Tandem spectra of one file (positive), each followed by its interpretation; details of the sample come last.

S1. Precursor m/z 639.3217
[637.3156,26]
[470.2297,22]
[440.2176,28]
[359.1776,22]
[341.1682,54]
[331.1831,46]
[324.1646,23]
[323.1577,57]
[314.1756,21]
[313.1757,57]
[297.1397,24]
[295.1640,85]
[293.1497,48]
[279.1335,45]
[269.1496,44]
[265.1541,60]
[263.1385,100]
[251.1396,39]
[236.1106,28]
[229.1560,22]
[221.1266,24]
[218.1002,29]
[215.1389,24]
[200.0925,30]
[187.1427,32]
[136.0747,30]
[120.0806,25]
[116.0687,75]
Likely formula C30H46N4O11 ([M+H]+, ion C30H47N4O11+). Class: Carboxylic acids and derivatives. Elutes at 239 s.
Peaks: 120.0806 = C8H10N+; 136.0747 = C8H10NO+; 187.1427 = C9H19N2O2+; 200.0925 = C9H14NO4+; 215.1389 = C10H19N2O3+; 236.1106 = C9H18NO6+; 251.1396 = C13H19N2O3+; 263.1385 = C14H19N2O3+; 265.1541 = C14H21N2O3+; 269.1496 = C13H21N2O4+; 279.1335 = C14H19N2O4+; 293.1497 = C15H21N2O4+; 313.1757 = C15H25N2O5+; 314.1756 = C19H24NO3+; 324.1646 = C13H26NO8+
Possible structures for C30H46N4O11 [M+H]+ (probability): CC(C)CC(NC(=O)C(NCC(=O)C(O)C(O)C(O)CO)C(C)O)C(=O)NC(Cc1ccccc1)C(=O)N1CCCC1C(=O)O (in silico) (0.18); other (0.82)

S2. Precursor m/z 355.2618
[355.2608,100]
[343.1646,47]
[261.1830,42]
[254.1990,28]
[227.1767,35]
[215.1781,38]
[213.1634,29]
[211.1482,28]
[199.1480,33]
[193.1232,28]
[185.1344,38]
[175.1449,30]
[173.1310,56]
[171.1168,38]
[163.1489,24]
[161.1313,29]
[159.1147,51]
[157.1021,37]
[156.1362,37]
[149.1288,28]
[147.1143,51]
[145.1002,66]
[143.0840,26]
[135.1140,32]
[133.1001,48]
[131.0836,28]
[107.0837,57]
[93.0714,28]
Composition C24H35O2+; not identified further. Elutes at 386 s.
Peaks: 93.0714 = C7H9+; 107.0837 = C8H11+; 131.0836 = C10H11+; 133.1001 = C10H13+; 143.0840 = C11H11+; 145.1002 = C11H13+; 157.1021 = C12H13+; 161.1313 = C12H17+; 163.1489 = C12H19+; 171.1168 = C13H15+; 173.1310 = C13H17+; 185.1344 = C14H17+; 193.1232 = C12H17O2+; 199.1480 = C15H19+; 211.1482 = C16H19+; 213.1634 = C16H21+; 215.1781 = C16H23+; 227.1767 = C17H23+; 261.1830 = C17H25O2+; 355.2608 = precursor

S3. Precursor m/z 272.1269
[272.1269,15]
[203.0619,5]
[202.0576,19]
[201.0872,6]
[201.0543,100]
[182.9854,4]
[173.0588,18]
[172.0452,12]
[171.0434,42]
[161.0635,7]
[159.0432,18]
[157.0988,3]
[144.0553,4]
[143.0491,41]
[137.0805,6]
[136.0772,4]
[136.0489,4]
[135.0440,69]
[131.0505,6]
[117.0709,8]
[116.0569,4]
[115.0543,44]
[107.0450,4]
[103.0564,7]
Composition C16H18NO3+; not identified further. Class: Benzodioxoles. Elutes at 412 s.
Peaks: 115.0543 = C9H7+; 117.0709 = C9H9+; 131.0505 = C9H7O+; 135.0440 = C8H7O2+; 136.0772 = C8H10NO+; 143.0491 = C10H7O+; 159.0432 = C10H7O2+; 171.0434 = C11H7O2+; 173.0588 = C11H9O2+; 201.0543 = C12H9O3+; 272.1269 = precursor

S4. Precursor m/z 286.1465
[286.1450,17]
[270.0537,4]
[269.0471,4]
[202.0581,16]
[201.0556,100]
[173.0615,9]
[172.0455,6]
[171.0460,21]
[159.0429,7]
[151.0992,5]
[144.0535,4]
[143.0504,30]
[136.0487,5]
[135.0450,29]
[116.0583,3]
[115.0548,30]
Composition C17H20NO3+; not identified further. Elutes at 451 s.
Peaks: 115.0548 = C9H7+; 135.0450 = C8H7O2+; 143.0504 = C10H7O+; 159.0429 = C10H7O2+; 171.0460 = C11H7O2+; 173.0615 = C11H9O2+; 201.0556 = C12H9O3+; 286.1450 = precursor

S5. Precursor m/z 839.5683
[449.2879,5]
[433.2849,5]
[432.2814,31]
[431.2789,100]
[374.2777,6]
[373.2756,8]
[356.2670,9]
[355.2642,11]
Composition C48H80NaO10+; not identified further. Class: Steroids and steroid derivatives. Elutes at 425 s.

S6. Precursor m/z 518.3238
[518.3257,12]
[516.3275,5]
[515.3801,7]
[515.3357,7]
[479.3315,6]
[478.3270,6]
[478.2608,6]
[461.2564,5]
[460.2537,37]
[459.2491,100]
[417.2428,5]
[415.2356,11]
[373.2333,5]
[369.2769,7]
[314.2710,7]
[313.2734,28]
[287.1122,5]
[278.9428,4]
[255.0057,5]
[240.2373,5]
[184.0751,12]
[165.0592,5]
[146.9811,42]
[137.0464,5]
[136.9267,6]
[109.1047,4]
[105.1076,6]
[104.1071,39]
Lipid LPC 16:0 (C24H50NO7P, [M+Na]+); chains and positions are not fixed. Elutes at 548 s.
Peaks: 104.1071 = C5H14NO+; 146.9811 = C2H5NaO4P+; 313.2734 = C19H37O3+; 314.2710 = C18H36NO3+; 417.2428 = C21H38O6P+; 459.2491 = C21H41NaO7P+; 518.3257 = precursor

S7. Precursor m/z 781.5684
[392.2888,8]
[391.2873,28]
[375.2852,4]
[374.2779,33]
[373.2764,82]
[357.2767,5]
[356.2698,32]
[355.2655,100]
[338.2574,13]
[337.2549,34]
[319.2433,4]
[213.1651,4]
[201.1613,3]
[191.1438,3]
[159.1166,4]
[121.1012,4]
Composition C48H77O8+; not identified further. Class: Steroids and steroid derivatives. Elutes at 464 s.
Peaks: 355.2655 = C24H35O2+; 357.2767 = C24H37O2+; 373.2764 = C24H37O3+; 375.2852 = C24H39O3+; 391.2873 = C24H39O4+

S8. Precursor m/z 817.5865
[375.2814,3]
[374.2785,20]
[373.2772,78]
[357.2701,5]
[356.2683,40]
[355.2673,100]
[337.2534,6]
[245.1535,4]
Composition C48H81O10+; not identified further. Class: Steroids and steroid derivatives. Elutes at 425 s.
Peaks: 245.1535 = C16H21O2+; 337.2534 = C24H33O+; 355.2673 = C24H35O2+; 373.2772 = C24H37O3+
Possible structures for C24H40O5 [2M+H]+ (probability): cholic acid, CC(CCC(=O)O)C1CCC2C3C(O)CC4CC(O)CCC4(C)C3CC(O)C12C (0.30); other (0.70)

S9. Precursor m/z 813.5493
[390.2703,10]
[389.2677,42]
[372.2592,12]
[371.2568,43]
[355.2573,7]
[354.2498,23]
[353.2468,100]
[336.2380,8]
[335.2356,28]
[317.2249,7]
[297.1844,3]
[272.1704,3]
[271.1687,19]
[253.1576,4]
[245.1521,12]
Composition C48H77O10+; not identified further. Class: Steroids and steroid derivatives. Elutes at 393 s.
Peaks: 245.1521 = C16H21O2+; 253.1576 = C18H21O+; 271.1687 = C18H23O2+; 317.2249 = C24H29+; 335.2356 = C24H31O+; 353.2468 = C24H33O2+; 371.2568 = C24H35O3+; 389.2677 = C24H37O4+

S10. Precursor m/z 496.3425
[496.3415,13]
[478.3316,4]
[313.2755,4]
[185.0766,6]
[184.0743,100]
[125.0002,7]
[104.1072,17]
Composition C24H51NO7P+; not identified further. Class: Glycerophospholipids. Elutes at 547 s.
Peaks: 104.1072 = C5H14NO+; 125.0002 = C2H6O4P+; 496.3415 = precursor

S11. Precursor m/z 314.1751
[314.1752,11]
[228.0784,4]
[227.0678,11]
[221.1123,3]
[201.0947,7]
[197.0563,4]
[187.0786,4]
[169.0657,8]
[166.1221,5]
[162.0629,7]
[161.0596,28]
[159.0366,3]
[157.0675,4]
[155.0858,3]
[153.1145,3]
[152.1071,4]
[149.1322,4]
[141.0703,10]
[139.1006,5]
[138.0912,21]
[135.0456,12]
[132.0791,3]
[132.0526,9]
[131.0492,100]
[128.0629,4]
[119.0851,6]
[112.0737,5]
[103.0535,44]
Composition C19H24NO3+; not identified further. Elutes at 500 s.
Peaks: 103.0535 = C8H7+; 112.0737 = C6H10NO+; 119.0851 = C9H11+; 131.0492 = C9H7O+; 135.0456 = C8H7O2+; 138.0912 = C8H12NO+; 141.0703 = C11H9+; 152.1071 = C9H14NO+; 161.0596 = C10H9O2+; 166.1221 = C10H16NO+; 169.0657 = C12H9O+; 227.0678 = C14H11O3+; 314.1752 = precursor

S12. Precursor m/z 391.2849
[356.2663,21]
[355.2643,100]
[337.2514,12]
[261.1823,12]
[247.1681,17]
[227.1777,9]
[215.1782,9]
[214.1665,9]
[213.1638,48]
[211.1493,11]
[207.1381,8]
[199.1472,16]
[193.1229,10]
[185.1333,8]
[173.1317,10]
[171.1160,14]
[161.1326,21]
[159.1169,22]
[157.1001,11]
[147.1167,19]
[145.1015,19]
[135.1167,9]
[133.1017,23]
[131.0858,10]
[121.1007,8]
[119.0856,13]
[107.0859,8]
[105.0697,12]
cholic acid, CC(CCC(=O)O)C1CCC2C3C(O)CC4CC(O)CCC4(C)C3CC(O)C12C or a close isomer (C24H40O5, [M+H-H2O]+). Class: Steroids and steroid derivatives. Elutes at 428 s.
Peaks: 105.0697 = C8H9+; 107.0859 = C8H11+; 119.0856 = C9H11+; 121.1007 = C9H13+; 131.0858 = C10H11+; 133.1017 = C10H13+; 135.1167 = C10H15+; 145.1015 = C11H13+; 147.1167 = C11H15+; 157.1001 = C12H13+; 159.1169 = C12H15+; 161.1326 = C12H17+; 171.1160 = C13H15+; 173.1317 = C13H17+; 185.1333 = C14H17+; 193.1229 = C12H17O2+; 199.1472 = C15H19+; 207.1381 = C13H19O2+; 211.1493 = C16H19+; 213.1638 = C16H21+; 215.1782 = C16H23+; 227.1777 = C17H23+; 247.1681 = C16H23O2+; 261.1823 = C17H25O2+; 337.2514 = C24H33O+; 355.2643 = C24H35O2+
Possible structures (probability): 3alpha,12alpha-Dihydroxy-5beta-chol-8-en-24-oic Acid, CC(CCC(=O)O)C1CCC2C3=C(CC(O)C21C)C1(C)CCC(O)CC1CC3 as [M+H]+ (0.16); cholic acid, CC(CCC(=O)O)C1CCC2C3C(O)CC4CC(O)CCC4(C)C3CC(O)C12C as [M+H-H2O]+ (0.10); avicholic acid, CC(CCC(=O)O)C1C(O)CC2C3C(O)CC4CC(O)CCC4(C)C3CCC21C as [M+H-H2O]+ (0.03); other (0.71)

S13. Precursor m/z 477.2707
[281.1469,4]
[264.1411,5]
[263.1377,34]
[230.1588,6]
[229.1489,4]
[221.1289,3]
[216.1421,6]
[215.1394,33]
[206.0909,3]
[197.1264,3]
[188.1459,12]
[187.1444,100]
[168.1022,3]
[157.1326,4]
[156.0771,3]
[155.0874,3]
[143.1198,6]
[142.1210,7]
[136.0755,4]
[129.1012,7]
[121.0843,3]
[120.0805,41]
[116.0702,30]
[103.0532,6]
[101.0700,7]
Likely formula C24H36N4O6 ([M+H]+, ion C24H37N4O6+). Class: Polypeptides. Elutes at 247 s.
Peaks: 101.0700 = C4H9N2O+; 103.0532 = C8H7+; 116.0702 = C5H10NO2+; 120.0805 = C8H10N+; 129.1012 = C6H13N2O+; 187.1444 = C9H19N2O2+; 215.1394 = C10H19N2O3+
Possible structures for C24H36N4O6 [M+H]+ (probability): CCC(C)C(NC(=O)C(N)C(C)O)C(=O)NC(Cc1ccccc1)C(=O)N1CCCC1C(=O)O (in silico) (0.13); CC(C)CC(NC(=O)C(N)C(C)O)C(=O)NC(Cc1ccccc1)C(=O)N1CCCC1C(=O)O (in silico) (0.08); other (0.79)

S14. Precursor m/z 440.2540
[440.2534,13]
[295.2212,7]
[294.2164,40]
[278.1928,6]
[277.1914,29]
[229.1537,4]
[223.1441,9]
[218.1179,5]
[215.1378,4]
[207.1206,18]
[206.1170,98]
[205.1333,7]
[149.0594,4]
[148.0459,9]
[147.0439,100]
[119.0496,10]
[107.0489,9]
Likely formula C25H33N3O4 ([M+H]+, ion C25H34N3O4+). Class: Cinnamic acids and derivatives. Elutes at 231 s.
Peaks: 107.0489 = C7H7O+; 119.0496 = C8H7O+; 147.0439 = C9H7O2+; 205.1333 = C12H17N2O+; 206.1170 = C12H16NO2+; 218.1179 = C13H16NO2+; 223.1441 = C12H19N2O2+; 277.1914 = C16H25N2O2+; 294.2164 = C16H28N3O2+; 440.2534 = precursor
Possible structures for C25H33N3O4 [M+H]+ (probability): NCCCCN(CCCNC(=O)CCc1ccc(O)cc1)C(=O)C=Cc1ccc(O)cc1 (in silico) (0.13); O=C(C=Cc1ccc(O)cc1)NCCCCNCCCNC(=O)CCc1ccc(O)cc1 (in silico) (0.09); other (0.78)

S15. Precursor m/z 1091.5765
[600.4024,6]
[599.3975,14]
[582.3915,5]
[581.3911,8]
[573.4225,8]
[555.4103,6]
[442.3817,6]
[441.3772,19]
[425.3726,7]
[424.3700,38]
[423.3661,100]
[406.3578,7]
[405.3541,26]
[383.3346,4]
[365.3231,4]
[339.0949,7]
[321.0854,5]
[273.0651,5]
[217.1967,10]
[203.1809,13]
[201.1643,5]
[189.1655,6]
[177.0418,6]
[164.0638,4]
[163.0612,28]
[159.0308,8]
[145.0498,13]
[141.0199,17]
Likely formula C53H86O23 ([M+H]+, ion C53H87O23+). Elutes at 353 s.
Peaks: 141.0199 = C6H5O4+; 145.0498 = C6H9O4+; 163.0612 = C6H11O5+; 189.1655 = C14H21+; 201.1643 = C15H21+; 203.1809 = C15H23+; 217.1967 = C16H25+; 339.0949 = C12H19O11+; 365.3231 = C27H41+; 423.3661 = C30H47O+; 441.3772 = C30H49O2+
Possible structures for C53H86O23 [M+H]+ (probability): CC1(C)CC(OC2OCC(O)C(O)C2O)C2(C)CCC3(C)C(=CCC4C5(C)CCC(OC6OC(C(=O)O)C(O)C(O)C6OC6OC(CO)C(O)C(O)C6OC6OC(CO)C(O)C(O)C6O)C(C)(CO)C5CCC43C)C2C1 (in silico) (0.09); CC1(C)CC2C3=CCC4C5(C)CCC(OC6OC(C(=O)O)C(O)C(O)C6OC6OC(CO)C(O)C(O)C6OC6OC(CO)C(O)C(O)C6O)C(C)(CO)C5CCC4(C)C3(C)CCC2(C)CC1OC1OCC(O)C(O)C1O (0.08); other (0.83)

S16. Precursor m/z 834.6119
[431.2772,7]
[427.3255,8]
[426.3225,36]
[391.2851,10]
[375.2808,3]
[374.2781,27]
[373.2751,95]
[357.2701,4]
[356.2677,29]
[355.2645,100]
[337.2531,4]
Composition C48H84NO10+; not identified further. Class: Steroids and steroid derivatives. Elutes at 426 s.
Peaks: 337.2531 = C24H33O+; 355.2645 = C24H35O2+; 373.2751 = C24H37O3+; 391.2851 = C24H39O4+; 426.3225 = C24H44NO5+

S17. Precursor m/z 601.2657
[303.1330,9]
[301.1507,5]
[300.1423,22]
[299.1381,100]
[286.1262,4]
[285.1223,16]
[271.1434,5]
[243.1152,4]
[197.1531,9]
Composition C33H37N4O7+; not identified further. Class: Tetrapyrroles and derivatives. Elutes at 420 s.
Peaks: 197.1531 = C12H21O2+; 271.1434 = C16H19N2O2+; 301.1507 = C12H21N4O5+

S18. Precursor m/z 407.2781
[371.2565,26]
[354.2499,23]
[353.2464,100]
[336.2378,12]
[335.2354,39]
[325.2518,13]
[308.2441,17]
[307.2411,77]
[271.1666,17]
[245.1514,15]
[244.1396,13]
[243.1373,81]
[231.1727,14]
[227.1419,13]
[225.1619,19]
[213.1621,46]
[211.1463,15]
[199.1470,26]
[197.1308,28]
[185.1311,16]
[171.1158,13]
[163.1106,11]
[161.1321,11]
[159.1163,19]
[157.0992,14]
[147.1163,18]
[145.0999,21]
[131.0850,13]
3-alpha-7-beta-12-keto, CC(CCC(=O)O)C1CCC2C3C(O)CC4CC(O)CCC4(C)C3CC(=O)C12C or a close isomer (C24H38O5, [M+H]+). Elutes at 396 s.
Peaks: 131.0850 = C10H11+; 145.0999 = C11H13+; 147.1163 = C11H15+; 159.1163 = C12H15+; 161.1321 = C12H17+; 163.1106 = C11H15O+; 171.1158 = C13H15+; 185.1311 = C14H17+; 197.1308 = C15H17+; 199.1470 = C15H19+; 211.1463 = C16H19+; 213.1621 = C16H21+; 231.1727 = C16H23O+; 245.1514 = C16H21O2+; 307.2411 = C23H31+; 325.2518 = C23H33O+; 335.2354 = C24H31O+; 353.2464 = C24H33O2+; 371.2565 = C24H35O3+
Possible structures for C24H38O5 [M+H]+ (probability): 3-alpha-7-beta-12-keto, CC(CCC(=O)O)C1CCC2C3C(O)CC4CC(O)CCC4(C)C3CC(=O)C12C (0.33); CC(CCC(=O)O)C1CC(=O)C2C3CCC4CC(O)CCC4(C)C3CC(O)C12C (0.05); other (0.62)

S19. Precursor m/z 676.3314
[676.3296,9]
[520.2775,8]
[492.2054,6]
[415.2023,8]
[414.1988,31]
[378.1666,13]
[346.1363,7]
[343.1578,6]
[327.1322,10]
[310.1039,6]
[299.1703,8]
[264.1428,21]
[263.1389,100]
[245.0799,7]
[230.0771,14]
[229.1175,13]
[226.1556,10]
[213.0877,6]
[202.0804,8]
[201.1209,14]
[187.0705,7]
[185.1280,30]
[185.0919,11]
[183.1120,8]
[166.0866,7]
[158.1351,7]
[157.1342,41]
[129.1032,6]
Likely formula C31H45N7O10 ([M+H]+, ion C31H46N7O10+). Class: Peptidomimetics. Elutes at 247 s.
Peaks: 129.1032 = C6H13N2O+; 157.1342 = C8H17N2O+; 166.0866 = C9H12NO2+; 183.1120 = C9H15N2O2+; 185.0919 = C8H13N2O3+; 185.1280 = C9H17N2O2+; 226.1556 = C11H20N3O2+; 263.1389 = C14H19N2O3+; 676.3296 = precursor

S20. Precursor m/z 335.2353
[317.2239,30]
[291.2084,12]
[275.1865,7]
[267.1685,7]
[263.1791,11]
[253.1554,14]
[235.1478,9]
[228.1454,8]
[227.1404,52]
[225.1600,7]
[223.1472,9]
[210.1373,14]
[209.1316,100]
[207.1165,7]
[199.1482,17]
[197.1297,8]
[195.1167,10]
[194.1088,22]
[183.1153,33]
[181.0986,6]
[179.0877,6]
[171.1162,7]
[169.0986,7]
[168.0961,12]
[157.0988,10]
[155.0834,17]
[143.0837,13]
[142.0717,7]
Composition C24H31O+; not identified further. May be an in-source fragment. Elutes at 393 s.
Peaks: 143.0837 = C11H11+; 171.1162 = C13H15+; 183.1153 = C14H15+; 195.1167 = C15H15+; 199.1482 = C15H19+; 207.1165 = C16H15+; 209.1316 = C16H17+; 223.1472 = C17H19+; 227.1404 = C16H19O+; 235.1478 = C18H19+; 263.1791 = C20H23+; 291.2084 = C22H27+; 317.2239 = C24H29+

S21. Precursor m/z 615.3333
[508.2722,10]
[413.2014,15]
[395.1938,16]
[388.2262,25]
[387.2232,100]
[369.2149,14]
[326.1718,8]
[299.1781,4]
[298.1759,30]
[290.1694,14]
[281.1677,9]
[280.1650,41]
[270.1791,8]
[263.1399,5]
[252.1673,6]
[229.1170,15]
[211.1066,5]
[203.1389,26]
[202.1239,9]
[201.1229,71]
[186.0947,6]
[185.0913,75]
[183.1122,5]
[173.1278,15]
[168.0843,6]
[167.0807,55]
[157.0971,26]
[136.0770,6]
Likely formula C27H46N6O10 ([M+H]+, ion C27H47N6O10+). Elutes at 240 s.
Peaks: 136.0770 = C8H10NO+; 157.0971 = C7H13N2O2+; 167.0807 = C8H11N2O2+; 173.1278 = C8H17N2O2+; 183.1122 = C9H15N2O2+; 185.0913 = C8H13N2O3+; 201.1229 = C9H17N2O3+; 203.1389 = C9H19N2O3+; 211.1066 = C10H15N2O3+; 252.1673 = C8H22N5O4+; 280.1650 = C14H22N3O3+; 290.1694 = C12H24N3O5+; 298.1759 = C14H24N3O4+; 508.2722 = C24H38N5O7+

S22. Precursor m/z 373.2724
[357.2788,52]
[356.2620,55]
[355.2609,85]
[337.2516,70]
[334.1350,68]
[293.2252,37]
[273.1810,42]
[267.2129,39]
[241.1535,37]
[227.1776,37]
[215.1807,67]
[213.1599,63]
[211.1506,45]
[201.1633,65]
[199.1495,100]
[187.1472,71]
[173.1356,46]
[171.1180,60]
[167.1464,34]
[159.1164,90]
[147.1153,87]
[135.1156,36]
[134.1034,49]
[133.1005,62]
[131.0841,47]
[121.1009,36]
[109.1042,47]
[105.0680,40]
Composition C24H37O3+; not identified further. Class: Steroids and steroid derivatives. Elutes at 506 s.
Peaks: 105.0680 = C8H9+; 121.1009 = C9H13+; 131.0841 = C10H11+; 133.1005 = C10H13+; 135.1156 = C10H15+; 147.1153 = C11H15+; 159.1164 = C12H15+; 171.1180 = C13H15+; 187.1472 = C14H19+; 199.1495 = C15H19+; 201.1633 = C15H21+; 211.1506 = C16H19+; 215.1807 = C16H23+; 227.1776 = C17H23+; 267.2129 = C20H27+; 293.2252 = C22H29+; 337.2516 = C24H33O+; 355.2609 = C24H35O2+

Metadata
Organisms in the study include: Homo sapiens, Rattus norvegicus
MS platform: maXis
Preparation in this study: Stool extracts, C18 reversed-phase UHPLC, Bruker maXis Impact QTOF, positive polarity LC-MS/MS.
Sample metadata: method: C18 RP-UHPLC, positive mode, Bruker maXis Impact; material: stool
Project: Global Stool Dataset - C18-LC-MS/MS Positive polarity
